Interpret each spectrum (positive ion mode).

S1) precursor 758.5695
104.1058 (7, C5H14NO+), 143.8981 (6), 184.0722 (100), 185.0788 (14, C9H13O4+), 186.0731 (8), 216.1199 (9), 237.1069 (6), 244.2555 (8), 252.1569 (10, C14H22NO3+), 437.1939 (15), 438.1857 (7), 532.9120 (7), 543.8482 (6), 567.8618 (6), 640.9452 (6), 641.2925 (8), 650.7763 (7), 688.3798 (7)
Result: [M+H]+ of PC 34:2, C42H80NO8P (rule-based lipid annotation). Only the total of carbons and double bonds is known. Eluted at 6.3 min.

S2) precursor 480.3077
95.0871 (11), 97.0668 (8), 97.0962 (9), 111.1185 (10), 112.1203 (10), 123.1127 (9), 127.0837 (9), 165.0144 (8), 245.2259 (8, C18H29+), 247.2379 (14), 249.1953 (8), 265.2472 (9), 285.2555 (9, C21H33+), 339.2873 (100, C21H39O3+), 340.2906 (16), 383.9150 (8), 404.2245 (10), 419.1639 (9)
Result: [M+H]+ of LPE 18:1, C23H46NO7P (rule-based lipid annotation). The chain is known only by its carbons and double bonds. Eluted at 6.8 min.

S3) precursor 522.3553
86.0892 (9), 104.0187 (5), 104.1036 (38), 124.9978 (5), 135.1200 (6), 140.0624 (6), 178.1730 (6), 184.0720 (100), 185.0773 (13), 197.1200 (5), 258.1063 (5), 265.2754 (5), 320.0424 (5), 322.3117 (6, C21H40NO+), 339.2844 (18), 428.0919 (5), 504.3462 (7, C26H51NO6P+ (H2O lost)), 522.3512 (12, C26H53NO7P+ precursor)
Result: Ion formula C26H53NO7P+; adduct and structure open. Class: Glycerophospholipids. Eluted at 6.9 min.

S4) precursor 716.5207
97.0981 (9), 98.9799 (10), 104.1037 (10), 123.1369 (10), 135.1130 (9), 141.0861 (9), 163.1479 (12, C12H19+), 184.0725 (51), 185.0746 (9), 278.9085 (9), 301.1350 (9), 385.1740 (9, C19H30O6P+), 506.9055 (11), 526.2879 (13), 575.5017 (100, C37H67O4+), 576.5048 (13), 577.5154 (17, C37H69O4+), 605.5494 (10)
Result: Ion formula C39H75NO8P+; adduct and structure open. Class: Glycerophospholipids. Eluted at 7.4 min.

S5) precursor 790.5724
86.0929 (13), 89.0564 (12), 117.0917 (12, C6H13O2+), 133.0835 (26), 164.0022 (12), 184.0722 (100), 185.0769 (12), 325.9805 (14), 378.2190 (15), 419.2542 (14), 462.2868 (13), 526.2889 (13, C27H45NO7P+), 591.3411 (13, C33H52O7P+), 605.5493 (39, C39H73O4+), 606.5492 (30), 690.6256 (12), 788.5375 (16), 788.6110 (14)
Result: ether phosphatidylcholine; PC O-38:7; C46H80NO7P; [M+H]+. Eluted at 7.7 min.

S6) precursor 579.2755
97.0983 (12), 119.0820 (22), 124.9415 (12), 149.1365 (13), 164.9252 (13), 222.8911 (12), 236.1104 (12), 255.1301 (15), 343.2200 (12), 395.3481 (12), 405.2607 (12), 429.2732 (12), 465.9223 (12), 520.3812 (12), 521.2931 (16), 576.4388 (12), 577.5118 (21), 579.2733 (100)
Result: No confident match or formula. Eluted at 7.9 min.

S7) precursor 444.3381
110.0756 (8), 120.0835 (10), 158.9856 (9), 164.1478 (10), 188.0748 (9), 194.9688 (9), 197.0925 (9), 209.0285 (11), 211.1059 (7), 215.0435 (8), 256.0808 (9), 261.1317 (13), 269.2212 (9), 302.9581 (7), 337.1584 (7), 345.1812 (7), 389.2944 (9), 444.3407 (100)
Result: Unknown. Eluted at 8.0 min.

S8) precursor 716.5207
95.0873 (8), 124.1228 (14), 137.1308 (10, C10H17+), 149.1340 (15), 184.0724 (66), 239.2360 (9, C16H31O+), 240.2405 (8), 263.2357 (12, C18H31O+), 306.2834 (8), 313.2664 (9), 425.3648 (8, C26H49O4+), 573.4857 (12, C37H65O4+), 575.5010 (100, C37H67O4+), 576.5029 (44), 577.5160 (33, C37H69O4+), 577.5812 (12), 578.5295 (12), 605.5643 (9)
Result: Ion formula C39H75NO8P+; adduct and structure open. Class: Glycerophospholipids. Eluted at 8.4 min.

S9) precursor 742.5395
97.0865 (12), 104.1022 (12), 120.9615 (12), 123.1172 (12, C9H15+), 184.0730 (100), 209.1028 (13), 339.2871 (12, C21H39O3+), 542.4981 (20), 558.4783 (15), 577.5959 (14), 599.4930 (16), 601.5221 (54, C39H69O4+), 602.5230 (33, C35H73NO4P+), 603.5278 (26), 605.5508 (27, C39H73O4+), 682.4683 (15), 725.5634 (14), 726.5648 (14)
Result: Ion formula C41H77NO8P+; adduct and structure open. Class: Glycerophospholipids. Eluted at 8.6 min.

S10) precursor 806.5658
120.9651 (6), 125.1260 (6), 125.8297 (6), 130.1544 (7), 151.0411 (6), 167.0468 (7, C5H12O4P+), 168.0358 (10), 168.1319 (7), 170.0378 (7), 171.0494 (6), 184.0709 (100), 185.0787 (6, C9H13O4+), 560.3603 (7), 623.6164 (7), 659.2847 (17), 660.2889 (16), 803.6501 (7), 806.5630 (15, C46H81NO8P+ precursor)
Result: PC 38:6, C46H80NO8P, [M+H]+; phosphatidylcholine by its class-specific fragments. Sum composition; the individual chains are not resolved. Eluted at 8.7 min.

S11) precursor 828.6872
124.9995 (11, C2H6O4P+), 125.0262 (8), 144.0583 (8), 184.0730 (100), 184.1076 (15, C6H19NO3P+), 232.0640 (9), 242.8601 (8), 247.0822 (9), 305.9783 (20), 306.9850 (17), 619.6274 (11), 630.6201 (16), 631.6161 (11), 632.6246 (11), 648.6306 (11), 690.6401 (8, C44H84NO4+), 760.4929 (9), 810.7081 (8)
Result: Level 3: PC O-40:2 | C48H94NO7P | [M+H]+. Sum composition; the individual chains are not resolved. Eluted at 9.2 min.

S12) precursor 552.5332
109.1014 (13, C8H13+), 219.1171 (12), 233.2386 (12), 251.2493 (12), 252.2671 (13, C17H34N+), 264.2684 (100, C18H34N+), 265.2718 (13), 282.2773 (30, C18H36NO+), 282.3001 (11), 283.2748 (18), 298.3421 (11), 386.2910 (12), 411.3802 (12, C26H51O3+), 413.2751 (14), 427.2983 (12), 487.2463 (12), 535.5243 (16), 550.6331 (24)
Result: Level 3: Cer 18:1;O2/17:0 | C35H69NO3 | [M+H]+. Double-bond positions are not determined. Eluted at 9.8 min.

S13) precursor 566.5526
133.0867 (5), 201.0496 (4), 232.9047 (5), 236.2335 (5), 252.2670 (8, C17H34N+), 253.2697 (11), 264.2683 (100, C18H34N+), 265.2715 (20), 266.2698 (8), 282.2790 (30, C18H36NO+), 283.2824 (15), 284.2913 (4, C18H38NO+), 299.3041 (7), 309.3313 (8), 310.3090 (39, C20H40NO+), 327.3322 (9), 328.3382 (6), 550.5494 (5)
Result: Cer 18:1;O2/18:0, C36H71NO3, [M+H]+; ceramide by its class-specific fragments. Eluted at 11.2 min.

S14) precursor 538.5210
147.0078 (11), 155.9643 (10), 175.0083 (12), 252.2639 (13), 254.2466 (11, C16H32NO+), 257.2619 (10), 264.2681 (100, C18H34N+), 265.2722 (14), 266.2719 (11), 282.2785 (54, C18H36NO+), 283.2836 (11), 311.2922 (16, C20H39O2+), 336.8000 (10), 371.3492 (14, C23H47O3+), 472.3851 (11), 504.5768 (11), 520.4990 (15), 536.6183 (19)
Result: ceramide; Cer 18:1;O2/16:0; C34H67NO3; [M+H]+. Double-bond positions are not determined. Eluted at 12.5 min.

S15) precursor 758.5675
66.0461 (5), 120.9606 (5), 125.0103 (4), 148.9544 (4), 160.9917 (4), 176.0697 (4), 184.0723 (100), 185.0736 (11), 203.9292 (4), 294.9285 (4), 319.8538 (4), 361.0667 (4), 571.5347 (4), 645.5444 (4, C41H73O5+), 715.3273 (5), 729.8350 (4), 756.4801 (4), 758.5679 (10, C42H81NO8P+ precursor)
Result: Lipid PC 34:2 (C42H80NO8P, [M+H]+); chains and positions are not fixed. Eluted at 12.6 min.

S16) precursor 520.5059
77.0295 (8), 88.9680 (7), 95.0850 (7, C7H11+), 162.9902 (9), 185.0520 (8), 210.9144 (7), 219.1667 (9), 230.1034 (8), 253.2687 (9), 254.2870 (8), 258.0143 (8), 263.9845 (11), 264.2661 (100, C18H34N+), 265.2682 (21), 294.2047 (10), 419.3220 (7), 491.5638 (7), 517.4003 (8)
Result: [M+H-H2O]+ of Cer 18:1;O2/16:0, C34H67NO3 (rule-based lipid annotation). Eluted at 12.6 min.

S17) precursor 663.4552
87.0420 (6), 203.1268 (6), 233.1652 (6), 383.1297 (7), 439.2054 (32, C26H32O4P+), 440.2001 (6), 495.2668 (100, C30H40O4P+), 496.2682 (33), 497.2722 (6), 551.3253 (77, C34H48O4P+), 552.3341 (33), 553.3508 (8), 607.3915 (31, C38H56O4P+ (C4H8 lost)), 608.3896 (20), 660.5346 (6), 661.5497 (9), 661.6632 (6), 663.4550 (7, C42H64O4P+ precursor)
Result: [M+H]+ of C42H63O4P. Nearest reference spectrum Tris(2,4-di-tert-butylphenyl)phosphate, CC(C)(C)c1ccc(OP(=O)(Oc2ccc(C(C)(C)C)cc2C(C)(C)C)Oc2ccc(C(C)(C)C)cc2C(C)(C)C)c(C(C)(C)C)c1; the fit is partial, so an isomer is as likely. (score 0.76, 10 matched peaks). Eluted at 13.0 min.

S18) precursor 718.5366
81.0691 (15, C6H9+), 95.0948 (15), 123.1126 (14), 158.9700 (14), 161.1278 (24), 166.0963 (16), 177.1738 (18), 184.0718 (100), 239.2401 (20), 240.2299 (14, C15H30NO+), 263.2373 (15, C18H31O+), 265.2374 (13), 282.2750 (14), 498.7657 (13), 575.5007 (78, C37H67O4+), 576.5029 (43), 577.5134 (83, C37H69O4+), 578.5197 (77)
Result: Ion formula C39H77NO8P+; adduct and structure open. Eluted at 13.4 min.

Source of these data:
Organism listed for the study: Homo sapiens
Mass spectrometer: maXis
Study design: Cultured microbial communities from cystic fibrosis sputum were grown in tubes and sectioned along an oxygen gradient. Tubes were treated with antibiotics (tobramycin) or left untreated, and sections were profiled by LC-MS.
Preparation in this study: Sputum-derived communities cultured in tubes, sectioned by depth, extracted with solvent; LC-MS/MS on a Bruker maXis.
Sample metadata: material: sputum culture section; treatment: tobramycin
Project: 3D WinCF Tubes
